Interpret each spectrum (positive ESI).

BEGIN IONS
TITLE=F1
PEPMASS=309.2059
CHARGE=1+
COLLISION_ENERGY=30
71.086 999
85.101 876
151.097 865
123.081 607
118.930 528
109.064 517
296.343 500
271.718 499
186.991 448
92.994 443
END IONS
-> Ion formula C18H29O4+; adduct and structure open. RT = 2.0 min.
Peak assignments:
151.097 C6H15O4+ (C12H14 lost)
123.081 C8H11O+ (C10H18O3 lost)
109.064 C7H9O+
85.101 C6H13+
71.086 C5H11+
Candidates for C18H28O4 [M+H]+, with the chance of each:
5-O-Methylembelin, CCCCCCCCCCCC1=C(O)C(=O)C=C(OC)C1=O: 46%
not listed: 54%

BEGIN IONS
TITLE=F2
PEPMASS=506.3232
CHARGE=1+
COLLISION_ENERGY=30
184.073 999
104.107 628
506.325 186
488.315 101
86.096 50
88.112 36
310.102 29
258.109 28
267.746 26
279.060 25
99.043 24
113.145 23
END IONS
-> Level 3: LPC 17:2 | C25H48NO7P | [M+H]+. RT = 2.0 min.
Peak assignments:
506.325 C25H49NO7P+ precursor
184.073 C5H15NO4P+
104.107 C5H14NO+
86.096 C5H12N+

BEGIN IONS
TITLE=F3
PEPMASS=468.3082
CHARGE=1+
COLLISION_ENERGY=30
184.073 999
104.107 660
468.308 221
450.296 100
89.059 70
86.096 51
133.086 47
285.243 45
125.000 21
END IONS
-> [M+H]+ of LPC 14:0, C22H46NO7P (rule-based lipid annotation). RT = 2.0 min.
Peak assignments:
468.308 C22H47NO7P+ precursor
450.296 C22H45NO6P+ (H2O lost)
285.243 C17H33O3+ (C5H14NO4P lost)
184.073 C5H15NO4P+
133.086 C6H13O3+
104.107 C5H14NO+
89.059 C4H9O2+
86.096 C5H12N+

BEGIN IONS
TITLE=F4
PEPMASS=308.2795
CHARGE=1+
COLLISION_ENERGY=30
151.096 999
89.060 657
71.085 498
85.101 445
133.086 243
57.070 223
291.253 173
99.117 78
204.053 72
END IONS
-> C16H38NO4+; most likely C16H34O4 as [M+NH4]+. No structure assigned. Likely class: Organooxygen compounds. RT = 2.0 min.
Peak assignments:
291.253 C16H35O4+ (NH3 lost)
151.096 C6H15O4+ (C10H23N lost)
99.117 C7H15+
85.101 C6H13+
71.085 C5H11+
57.070 C4H9+
Candidates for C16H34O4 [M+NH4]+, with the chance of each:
2-[2-(2-decoxyethoxy)ethoxy]ethanol, CCCCCCCCCCOCCOCCOCCO: 49%
2-[2-[2-(8-methylnonoxy)ethoxy]ethoxy]ethanol, CC(C)CCCCCCCOCCOCCOCCO: 14%
2-[2-[2-(3-methylnonoxy)ethoxy]ethoxy]ethanol, CCCCCCC(C)CCOCCOCCOCCO: 6%
2-[2-[2-(7-methylnonoxy)ethoxy]ethoxy]ethanol, CCC(C)CCCCCCOCCOCCOCCO: 4%
not listed: 27%

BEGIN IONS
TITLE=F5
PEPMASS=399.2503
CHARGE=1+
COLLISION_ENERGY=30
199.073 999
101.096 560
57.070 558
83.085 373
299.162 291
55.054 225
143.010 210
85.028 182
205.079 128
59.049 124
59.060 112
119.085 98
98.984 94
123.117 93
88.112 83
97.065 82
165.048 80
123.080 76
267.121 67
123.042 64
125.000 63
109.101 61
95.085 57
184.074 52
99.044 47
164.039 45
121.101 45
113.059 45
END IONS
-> Best structure, with high confidence: Tri(butoxyethyl)phosphate, CCCCOCCOP(=O)(OCCOCCCC)OCCOCCCC (C18H39O7P, [M+H]+). Likely class: Organic phosphoric acids and derivatives. RT = 2.1 min.
Peak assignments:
299.162 C12H28O6P+ (*OP(=O)(OCCOCCCC)OCCOCCCC)
199.073 C6H16O5P+
143.010 C2H8O5P+
125.000 C2H6O4P+
123.117 C9H15+
123.080 C8H11O+
121.101 C9H13+
119.085 C9H11+
113.059 C6H9O2+
109.101 C8H13+
101.096 C6H13O+ (*CCOCCCC)
99.044 C5H7O2+
98.984 H4O4P+
97.065 C6H9O+
95.085 C7H11+
85.028 C4H5O2+
83.085 C6H11+
59.049 C3H7O+
57.070 C4H9+ (*CCCC)
55.054 C4H7+
Candidates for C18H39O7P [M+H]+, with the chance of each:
Tri(butoxyethyl)phosphate, CCCCOCCOP(=O)(OCCOCCCC)OCCOCCCC: 92%
not listed: 8%

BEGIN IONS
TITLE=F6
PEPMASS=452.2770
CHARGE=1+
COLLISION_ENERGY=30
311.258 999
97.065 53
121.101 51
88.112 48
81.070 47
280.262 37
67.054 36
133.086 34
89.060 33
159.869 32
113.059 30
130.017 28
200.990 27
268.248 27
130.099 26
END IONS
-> Lipid: LPE 16:1 (C21H42NO7P, [M+H]+). The chain is known only by its carbons and double bonds. RT = 2.2 min.
Peak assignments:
311.258 C19H35O3+ (C2H8NO4P lost)
121.101 C9H13+
97.065 C6H9O+
88.112 C5H14N+
81.070 C6H9+

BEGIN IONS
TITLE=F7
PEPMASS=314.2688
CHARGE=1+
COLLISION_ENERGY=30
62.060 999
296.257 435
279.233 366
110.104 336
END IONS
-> Ion formula C18H36NO3+; adduct and structure open. RT = 2.2 min.
Peak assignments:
296.257 C18H34NO2+ (H2O lost)
62.060 C2H8NO+

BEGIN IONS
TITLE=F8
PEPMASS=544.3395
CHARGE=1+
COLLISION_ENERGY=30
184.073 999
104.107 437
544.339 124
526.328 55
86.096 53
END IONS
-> LPC 20:4, C28H50NO7P, [M+H]+; lysophosphatidylcholine by its class-specific fragments. RT = 2.2 min.
Peak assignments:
544.339 C28H51NO7P+ precursor
526.328 C28H49NO6P+ (H2O lost)
184.073 C5H15NO4P+
104.107 C5H14NO+
86.096 C5H12N+

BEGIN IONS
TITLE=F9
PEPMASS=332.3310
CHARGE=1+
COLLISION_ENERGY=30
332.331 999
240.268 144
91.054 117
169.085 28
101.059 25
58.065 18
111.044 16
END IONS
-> Benzyl-dimethyl-tetradecylammonium, CCCCCCCCCCCCCC[N+](C)(C)Cc1ccccc1 or a close isomer (C23H42N, [M]+). Likely class: Benzene and substituted derivatives. RT = 2.2 min.
Peak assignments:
332.331 C23H42N+ precursor
240.268 C16H34N+ (C7H8 lost)
91.054 C7H7+
58.065 C3H8N+
Candidates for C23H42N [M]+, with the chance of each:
Benzyl-dimethyl-tetradecylammonium, CCCCCCCCCCCCCC[N+](C)(C)Cc1ccccc1: 93%
not listed: 7%

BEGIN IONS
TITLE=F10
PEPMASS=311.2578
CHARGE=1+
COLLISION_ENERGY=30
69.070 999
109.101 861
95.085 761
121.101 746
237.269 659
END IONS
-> Ion formula C19H35O3+; adduct and structure open. Possibly formed in the source. RT = 2.2 min.
Peak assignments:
121.101 C9H13+ (C10H22O3 lost)
109.101 C8H13+
95.085 C7H11+
69.070 C5H9+

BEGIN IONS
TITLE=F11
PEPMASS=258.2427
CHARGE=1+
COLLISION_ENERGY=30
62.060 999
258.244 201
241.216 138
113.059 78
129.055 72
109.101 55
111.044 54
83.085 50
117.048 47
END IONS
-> NAE 13:0, C15H31NO2, [M+H]+; N-acylethanolamine by its class-specific fragments. RT = 2.2 min.
Peak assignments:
258.244 C15H32NO2+ precursor
241.216 C15H29O2+ (NH3 lost)
113.059 C6H9O2+ (C9H23N lost)
109.101 C8H13+ (C7H19NO2 lost)
83.085 C6H11+ (C9H21NO2 lost)
62.060 C2H8NO+ (C13H24O lost)

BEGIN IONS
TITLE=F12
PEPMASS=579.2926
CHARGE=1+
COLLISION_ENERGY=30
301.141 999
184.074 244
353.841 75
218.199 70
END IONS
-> Ion formula C32H44NaO8+; adduct and structure open. RT = 2.2 min.
Peak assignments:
301.141 C16H22NaO4+
184.074 C9H12O4+•

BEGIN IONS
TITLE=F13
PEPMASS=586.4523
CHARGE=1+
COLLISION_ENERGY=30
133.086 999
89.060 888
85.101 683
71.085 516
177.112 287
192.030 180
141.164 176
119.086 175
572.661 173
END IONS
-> C29H64NO10+; most likely C29H60O10 as [M+NH4]+. No structure assigned. Likely class: Organooxygen compounds. RT = 2.3 min.
Peak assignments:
177.112 C8H17O4+
141.164 C10H21+
133.086 C6H13O3+
119.086 C9H11+
89.060 C4H9O2+
85.101 C6H13+
71.085 C5H11+
Candidates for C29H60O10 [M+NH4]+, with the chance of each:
CCCCCCCCCCCOCCOCCOCCOCCOCCOCCOCCOCCOCCO: 50%
not listed: 50%

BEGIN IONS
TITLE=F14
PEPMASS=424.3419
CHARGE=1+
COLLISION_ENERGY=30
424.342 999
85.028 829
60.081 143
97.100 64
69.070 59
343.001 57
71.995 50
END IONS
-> Ion formula C25H46NO4+; adduct and structure open. Likely class: Fatty Acyls. RT = 2.3 min.
Peak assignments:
424.342 C25H46NO4+ precursor
97.100 C7H13+
85.028 C4H5O2+
69.070 C5H9+
60.081 C3H10N+

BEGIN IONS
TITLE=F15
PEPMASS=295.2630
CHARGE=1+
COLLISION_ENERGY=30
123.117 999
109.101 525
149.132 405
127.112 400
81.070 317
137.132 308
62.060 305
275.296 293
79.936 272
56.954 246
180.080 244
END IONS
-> Ion formula C19H35O2+; adduct and structure open. RT = 2.3 min.
Peak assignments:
149.132 C11H17+ (C8H18O2 lost)
137.132 C10H17+ (C9H18O2 lost)
127.112 C8H15O+ (C11H20O lost)
123.117 C9H15+ (C10H20O2 lost)
109.101 C8H13+ (C11H22O2 lost)
81.070 C6H9+
Candidates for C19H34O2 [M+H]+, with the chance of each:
methyl (2E,4E,6S)-4,6-dimethylhexadeca-2,4-dienoate, CCCCCCCCCCC(C)C=C(C)C=CC(=O)OC: 10%
2-non-8-enyl-3-[[(2S,3R)-3-pentyloxiran-2-yl]methyl]oxirane, C=CCCCCCCCC1OC1CC1OC1CCCCC: 7%
not listed: 83%

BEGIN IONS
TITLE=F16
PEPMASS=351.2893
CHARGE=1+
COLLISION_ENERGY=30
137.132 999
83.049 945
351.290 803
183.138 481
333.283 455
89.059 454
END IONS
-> Ion formula C22H39O3+; adduct and structure open. RT = 2.3 min.
Peak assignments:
351.290 C22H39O3+ precursor
183.138 C11H19O2+ (C11H20O lost)
137.132 C10H17+
83.049 C5H7O+
Candidates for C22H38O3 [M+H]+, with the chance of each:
3,4-Dimethyl-5-pentyl-2-furanundecanoic acid, CCCCCc1oc(CCCCCCCCCCC(=O)O)c(C)c1C: 29%
CCCCCCCCCCCCCC(O)=C1C(=O)CC(C)(C)CC1=O: 16%
3,7-dimethylocta-1,6-dien-3-yl 3-oxododecanoate, C=CC(C)(CCC=C(C)C)OC(=O)CC(=O)CCCCCCCCC: 4%
not listed: 51%

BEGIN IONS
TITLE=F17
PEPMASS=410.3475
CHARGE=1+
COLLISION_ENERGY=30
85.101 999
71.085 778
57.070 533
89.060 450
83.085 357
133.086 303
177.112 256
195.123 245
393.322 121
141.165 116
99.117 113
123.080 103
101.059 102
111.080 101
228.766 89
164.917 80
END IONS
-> C21H48NO6+; most likely C21H44O6 as [M+NH4]+. No structure assigned. Likely class: Organooxygen compounds. RT = 2.4 min.
Peak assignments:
195.123 C8H19O5+
123.080 C8H11O+
111.080 C7H11O+
101.059 C5H9O2+
99.117 C7H15+
85.101 C6H13+
83.085 C6H11+
71.085 C5H11+
57.070 C4H9+
Candidates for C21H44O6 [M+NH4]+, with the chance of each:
CCCCCCCCCCOCC(C)OCCOCCOCCOCCO (in silico): 9%
CCCCCCCCCCOCCCOCCOCCOCCOCCO (in silico): 5%
not listed: 86%

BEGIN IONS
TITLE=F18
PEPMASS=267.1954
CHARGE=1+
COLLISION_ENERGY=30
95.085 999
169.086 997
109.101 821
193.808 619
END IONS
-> Ion formula C16H27O3+; adduct and structure open. RT = 2.4 min.
Peak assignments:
169.086 C9H13O3+ (C7H14 lost)
109.101 C8H13+ (C8H14O3 lost)
95.085 C7H11+ (C9H16O3 lost)

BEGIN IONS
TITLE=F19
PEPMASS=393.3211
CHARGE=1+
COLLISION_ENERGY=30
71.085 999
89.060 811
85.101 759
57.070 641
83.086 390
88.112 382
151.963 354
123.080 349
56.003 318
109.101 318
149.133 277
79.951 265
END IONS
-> Ion formula C21H45O6+; adduct and structure open. This ion alone may not settle the call. RT = 2.4 min.
Peak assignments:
149.133 C11H17+
123.080 C8H11O+
109.101 C8H13+
85.101 C6H13+
83.086 C6H11+
71.085 C5H11+
57.070 C4H9+

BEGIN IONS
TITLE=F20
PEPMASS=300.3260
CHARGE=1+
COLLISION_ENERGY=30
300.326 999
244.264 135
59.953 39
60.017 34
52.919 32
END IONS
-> Ion formula C19H42NO+; adduct and structure open. RT = 2.4 min.
Peak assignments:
300.326 C19H42NO+ precursor
244.264 C15H34NO+ (C4H8 lost)

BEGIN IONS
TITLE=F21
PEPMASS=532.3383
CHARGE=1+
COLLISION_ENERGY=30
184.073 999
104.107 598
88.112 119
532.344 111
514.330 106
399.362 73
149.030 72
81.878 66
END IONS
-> Level 3: LPC 19:3 | C27H50NO7P | [M+H]+. RT = 2.4 min.
Peak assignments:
532.344 C27H51NO7P+ precursor
184.073 C5H15NO4P+
104.107 C5H14NO+
88.112 C5H14N+

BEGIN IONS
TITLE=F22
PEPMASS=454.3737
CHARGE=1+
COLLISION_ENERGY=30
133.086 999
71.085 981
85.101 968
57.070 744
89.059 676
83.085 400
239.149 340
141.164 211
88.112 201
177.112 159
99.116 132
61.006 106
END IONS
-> Ion formula C23H52NO7+; adduct and structure open. Likely class: Organooxygen compounds. RT = 2.4 min.
Peak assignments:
239.149 C10H23O6+
177.112 C8H17O4+
141.164 C10H21+
133.086 C6H13O3+
99.116 C7H15+
89.059 C4H9O2+
85.101 C6H13+
83.085 C6H11+
71.085 C5H11+
57.070 C4H9+

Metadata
Source: Caenorhabditis elegans
Instrument: Thermo Orbitrap ID-X Tribrid
Sample metadata: time: day 1 adult; method: positive mode lipidomics, C18; medium: NGM plates with OP50, 51 mM NaCl; genotype: osm-8(dr170) ptr-23(dr180) double mutant; material: whole worms (day 1 adults); chromatography: Reversed phase; Thermo Accucore Vanquish C18+ UHPLC (100 x 2.1mm, 1.5um)
Study: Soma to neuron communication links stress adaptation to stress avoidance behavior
